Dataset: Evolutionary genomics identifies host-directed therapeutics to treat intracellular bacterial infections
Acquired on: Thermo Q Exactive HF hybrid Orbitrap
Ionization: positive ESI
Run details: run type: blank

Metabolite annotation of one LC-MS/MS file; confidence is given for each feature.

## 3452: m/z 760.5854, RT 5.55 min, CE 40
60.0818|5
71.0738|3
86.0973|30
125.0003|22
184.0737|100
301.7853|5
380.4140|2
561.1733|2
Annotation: Level 3: PC 34:1 | C42H82NO8P | [M+H]+. Sum composition; the individual chains are not resolved.
Fragment ions: 60.0818 C3H10N+; 86.0973 C5H12N+; 125.0003 C2H6O4P+; 184.0737 C5H15NO4P+

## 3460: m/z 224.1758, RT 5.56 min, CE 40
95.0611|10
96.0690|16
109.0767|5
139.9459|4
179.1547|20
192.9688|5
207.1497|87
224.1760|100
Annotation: Composition C12H22N3O+; not identified further. Confidence 0.96.
Fragment ions: 95.0611 C5H7N2+; 109.0767 C6H9N2+; 179.1547 C11H19N2+; 207.1497 C12H19N2O+; 224.1760 C12H22N3O+ (precursor)

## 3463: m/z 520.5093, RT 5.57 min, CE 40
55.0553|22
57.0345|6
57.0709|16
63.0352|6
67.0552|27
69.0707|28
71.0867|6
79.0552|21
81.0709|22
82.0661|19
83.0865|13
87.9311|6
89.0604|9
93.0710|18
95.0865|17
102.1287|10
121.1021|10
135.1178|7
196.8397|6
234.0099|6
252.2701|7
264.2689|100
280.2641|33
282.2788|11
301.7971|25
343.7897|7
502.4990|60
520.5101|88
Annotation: ceramide; Cer 18:1;O2/16:0; C34H67NO3; [M+H-H2O]+. Double-bond positions are not determined.
Fragment ions: 55.0553 C4H7+; 57.0345 C3H5O+; 57.0709 C4H9+; 67.0552 C5H7+; 69.0707 C5H9+; 71.0867 C5H11+; 79.0552 C6H7+; 81.0709 C6H9+; 82.0661 C5H8N+; 83.0865 C6H11+; 93.0710 C7H9+; 95.0865 C7H11+; 102.1287 C6H16N+; 121.1021 C9H13+; 135.1178 C10H15+; 252.2701 C17H34N+; 520.5101 C34H66NO2+ (precursor)

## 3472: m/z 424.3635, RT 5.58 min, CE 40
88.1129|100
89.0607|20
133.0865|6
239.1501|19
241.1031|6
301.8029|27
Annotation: Composition C22H50NO6+; not identified further. Likely class: Organooxygen compounds. Confidence 0.94.
Fragment ions: 239.1501 C10H23O6+

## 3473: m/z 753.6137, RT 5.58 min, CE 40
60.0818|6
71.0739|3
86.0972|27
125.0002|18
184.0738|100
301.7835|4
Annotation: Unassigned.

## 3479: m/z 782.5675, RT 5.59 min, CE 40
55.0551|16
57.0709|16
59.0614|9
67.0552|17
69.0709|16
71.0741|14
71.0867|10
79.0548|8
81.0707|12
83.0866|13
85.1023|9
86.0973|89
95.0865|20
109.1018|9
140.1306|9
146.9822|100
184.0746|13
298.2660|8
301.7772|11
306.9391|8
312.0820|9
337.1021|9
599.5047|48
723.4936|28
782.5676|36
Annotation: Tentative composition C42H82NNaO8P+. Confidence 0.64.
Fragment ions: 55.0551 C4H7+; 57.0709 C4H9+; 67.0552 C5H7+; 69.0709 C5H9+; 71.0867 C5H11+; 79.0548 C6H7+; 81.0707 C6H9+; 83.0866 C6H11+; 85.1023 C6H13+; 86.0973 C5H12N+; 95.0865 C7H11+; 109.1018 C8H13+; 146.9822 C2H5NaO4P+; 599.5047 C37H68NaO4+; 782.5676 C42H82NNaO8P+ (precursor)

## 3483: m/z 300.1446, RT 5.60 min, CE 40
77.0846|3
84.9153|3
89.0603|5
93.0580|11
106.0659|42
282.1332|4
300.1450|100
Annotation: C14H22NO6+ fits the precursor and fragments; [M+H]+ of C14H21NO6. Structure not assigned.
Fragment ions: 89.0603 C4H9O2+; 93.0580 C6H7N+•; 106.0659 C7H8N+; 300.1450 C14H22NO6+ (precursor)

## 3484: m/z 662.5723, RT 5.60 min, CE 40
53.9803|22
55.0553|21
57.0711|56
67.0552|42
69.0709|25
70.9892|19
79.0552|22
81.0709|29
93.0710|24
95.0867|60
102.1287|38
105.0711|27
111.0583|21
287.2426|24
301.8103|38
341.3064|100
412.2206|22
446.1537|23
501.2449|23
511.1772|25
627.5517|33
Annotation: Composition C41H76NO5+; not identified further. Confidence 1.00.
Fragment ions: 55.0553 C4H7+; 57.0711 C4H9+; 67.0552 C5H7+; 69.0709 C5H9+; 79.0552 C6H7+; 81.0709 C6H9+; 93.0710 C7H9+; 95.0867 C7H11+; 105.0711 C8H9+; 341.3064 C21H41O3+

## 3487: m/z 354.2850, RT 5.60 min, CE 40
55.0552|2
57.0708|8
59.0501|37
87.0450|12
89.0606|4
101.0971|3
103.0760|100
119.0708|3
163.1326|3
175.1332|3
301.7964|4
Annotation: C17H40NO6+; most likely C17H36O6 as [M+NH4]+. No structure assigned. Confidence 0.95.
Structure candidates for C17H36O6 [M+NH4]+, most likely first: CCCCOCCOCCOCOCCOCCOCCCC 0.38; none of these 0.62
Fragment ions: 57.0708 C4H9+; 59.0501 C3H7O+; 87.0450 C4H7O2+; 103.0760 C5H11O2+

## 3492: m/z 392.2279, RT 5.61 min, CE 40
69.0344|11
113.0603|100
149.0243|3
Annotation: C18H34NO8+; most likely C18H30O8 as [M+NH4]+. No structure assigned. Confidence 0.98.
Structure candidates for C18H30O8 [M+NH4]+, most likely first: C=C(C)C(=O)OCCOCCOCCOCCOCCOC(=O)C(=C)C 0.53; none of these 0.47
Fragment ions: 69.0344 C4H5O+; 113.0603 C6H9O2+

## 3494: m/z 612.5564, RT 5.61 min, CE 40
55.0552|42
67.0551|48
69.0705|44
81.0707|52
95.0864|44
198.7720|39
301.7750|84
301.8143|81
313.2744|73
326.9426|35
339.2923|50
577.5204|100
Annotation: DG 16:0_18:1, C37H70O5, [M+NH4]+; diacylglycerol by its class-specific fragments.
Fragment ions: 55.0552 C4H7+; 67.0551 C5H7+; 69.0705 C5H9+; 81.0707 C6H9+; 95.0864 C7H11+; 339.2923 C21H39O3+

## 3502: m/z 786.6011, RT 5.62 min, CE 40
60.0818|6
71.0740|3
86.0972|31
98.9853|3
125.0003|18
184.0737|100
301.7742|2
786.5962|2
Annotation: PC 36:2, C44H84NO8P, [M+H]+; phosphatidylcholine by its class-specific fragments. Sum composition; the individual chains are not resolved.
Fragment ions: 60.0818 C3H10N+; 86.0972 C5H12N+; 125.0003 C2H6O4P+; 184.0737 C5H15NO4P+

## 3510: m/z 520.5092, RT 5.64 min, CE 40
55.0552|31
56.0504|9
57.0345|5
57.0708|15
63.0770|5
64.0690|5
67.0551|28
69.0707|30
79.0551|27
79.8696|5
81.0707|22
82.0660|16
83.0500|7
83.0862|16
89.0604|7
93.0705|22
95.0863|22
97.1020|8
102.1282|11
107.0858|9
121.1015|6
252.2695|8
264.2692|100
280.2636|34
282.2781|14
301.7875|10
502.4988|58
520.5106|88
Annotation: Lipid: Cer 18:1;O2/16:0 (C34H67NO3, [M+H-H2O]+).
Fragment ions: 55.0552 C4H7+; 56.0504 C3H6N+; 57.0345 C3H5O+; 57.0708 C4H9+; 67.0551 C5H7+; 69.0707 C5H9+; 79.0551 C6H7+; 81.0707 C6H9+; 82.0660 C5H8N+; 83.0500 C5H7O+; 83.0862 C6H11+; 93.0705 C7H9+; 95.0863 C7H11+; 97.1020 C7H13+; 102.1282 C6H16N+; 107.0858 C8H11+; 121.1015 C9H13+; 252.2695 C17H34N+; 520.5106 C34H66NO2+ (precursor)

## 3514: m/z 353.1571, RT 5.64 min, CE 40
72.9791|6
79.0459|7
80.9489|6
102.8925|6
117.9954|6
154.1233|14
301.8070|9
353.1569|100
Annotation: Unassigned.

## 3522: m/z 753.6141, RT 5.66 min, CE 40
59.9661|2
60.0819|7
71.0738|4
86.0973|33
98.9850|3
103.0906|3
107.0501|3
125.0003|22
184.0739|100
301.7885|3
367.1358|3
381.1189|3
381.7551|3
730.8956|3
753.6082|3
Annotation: No confident match or formula.

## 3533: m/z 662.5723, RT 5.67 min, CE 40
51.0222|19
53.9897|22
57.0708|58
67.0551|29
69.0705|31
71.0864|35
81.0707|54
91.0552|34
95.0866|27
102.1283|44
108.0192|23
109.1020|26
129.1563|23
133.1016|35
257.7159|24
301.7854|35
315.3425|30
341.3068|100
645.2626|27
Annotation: Tentative composition C41H76NO5+. Confidence 0.80.
Fragment ions: 57.0708 C4H9+; 67.0551 C5H7+; 69.0705 C5H9+; 71.0864 C5H11+; 81.0707 C6H9+; 91.0552 C7H7+; 95.0866 C7H11+; 109.1020 C8H13+; 133.1016 C10H13+; 341.3068 C21H41O3+

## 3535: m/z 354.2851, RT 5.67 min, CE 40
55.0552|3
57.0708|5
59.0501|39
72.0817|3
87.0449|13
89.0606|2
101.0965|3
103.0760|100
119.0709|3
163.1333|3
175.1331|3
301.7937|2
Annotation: C17H40NO6+; most likely C17H36O6 as [M+NH4]+. No structure assigned. Confidence 0.95.
Structure candidates for C17H36O6 [M+NH4]+, most likely first: CCCCOCCOCCOCOCCOCCOCCCC 0.38; none of these 0.62
Fragment ions: 57.0708 C4H9+; 59.0501 C3H7O+; 87.0449 C4H7O2+; 103.0760 C5H11O2+

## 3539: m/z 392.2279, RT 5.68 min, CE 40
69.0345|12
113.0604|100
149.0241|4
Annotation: Composition C18H34NO8+; not identified further. Confidence 1.00.
Fragment ions: 69.0345 C4H5O+; 113.0604 C6H9O2+; 149.0241 C8H5O3+

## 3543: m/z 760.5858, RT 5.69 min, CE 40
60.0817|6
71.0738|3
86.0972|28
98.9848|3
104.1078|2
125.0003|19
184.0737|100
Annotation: Lipid: PC 34:1 (C42H82NO8P, [M+H]+).
Fragment ions: 60.0817 C3H10N+; 86.0972 C5H12N+; 125.0003 C2H6O4P+; 184.0737 C5H15NO4P+

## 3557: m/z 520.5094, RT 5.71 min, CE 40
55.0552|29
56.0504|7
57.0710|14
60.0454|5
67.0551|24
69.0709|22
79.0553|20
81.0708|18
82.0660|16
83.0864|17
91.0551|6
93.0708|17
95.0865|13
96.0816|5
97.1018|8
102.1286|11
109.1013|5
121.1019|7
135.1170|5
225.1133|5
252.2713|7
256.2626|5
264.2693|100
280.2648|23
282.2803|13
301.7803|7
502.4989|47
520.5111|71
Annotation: [M+H-H2O]+ of Cer 18:1;O2/16:0, C34H67NO3 (rule-based lipid annotation). Double-bond positions are not determined.
Fragment ions: 55.0552 C4H7+; 56.0504 C3H6N+; 57.0710 C4H9+; 60.0454 C2H6NO+; 67.0551 C5H7+; 69.0709 C5H9+; 79.0553 C6H7+; 81.0708 C6H9+; 82.0660 C5H8N+; 83.0864 C6H11+; 91.0551 C7H7+; 93.0708 C7H9+; 95.0865 C7H11+; 96.0816 C6H10N+; 97.1018 C7H13+; 102.1286 C6H16N+; 109.1013 C8H13+; 121.1019 C9H13+; 135.1170 C10H15+; 280.2648 C18H34NO+; 282.2803 C18H36NO+; 520.5111 C34H66NO2+ (precursor)
